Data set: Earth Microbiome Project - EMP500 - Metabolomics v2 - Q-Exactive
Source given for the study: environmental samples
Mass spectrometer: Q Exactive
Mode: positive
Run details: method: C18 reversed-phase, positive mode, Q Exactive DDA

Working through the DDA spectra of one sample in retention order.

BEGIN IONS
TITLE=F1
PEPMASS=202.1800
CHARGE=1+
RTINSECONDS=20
57.0703 1
62.0604 16 C2H8NO+
85.0648 3 C5H9O+
102.0913 51 C5H12NO+
123.1168 2 C9H15+ (C2H9NO2 lost)
128.0705 1
146.1173 2 C7H16NO2+ (C4H8 lost)
202.1800 100 precursor
END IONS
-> [M+H]+, C11H23NO2, CC1(C)CC(O)CC(C)(C)N1CCO, 4-Hydroxy-1-(2-hydroxyethyl)-2,2,6,6-tetramethylpiperidine [level 2]

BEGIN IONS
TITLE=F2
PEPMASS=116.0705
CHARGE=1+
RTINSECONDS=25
57.0340 10 C3H5O+ (C2H5NO lost)
70.0654 12 C4H8N+ (CH2O2 lost)
72.0446 3
74.9311 6
74.9377 4
85.0285 100 C4H5O2+ (CH5N lost)
92.9481 4
98.0600 11 C5H8NO+ (H2O lost)
116.0705 68 precursor
END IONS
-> Likely formula C5H9NO2 ([M+H]+, ion C5H10NO2+). (p = 0.93).
Possible structures for C5H9NO2 [M+H]+ (probability): N-Methylacetoacetamide, CNC(=O)CC(C)=O 18%; none of these 82%

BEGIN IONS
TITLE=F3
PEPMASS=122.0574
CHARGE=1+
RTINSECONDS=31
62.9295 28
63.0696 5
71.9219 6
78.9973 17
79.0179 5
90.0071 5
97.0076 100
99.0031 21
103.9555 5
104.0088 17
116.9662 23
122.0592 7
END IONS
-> Unassigned.
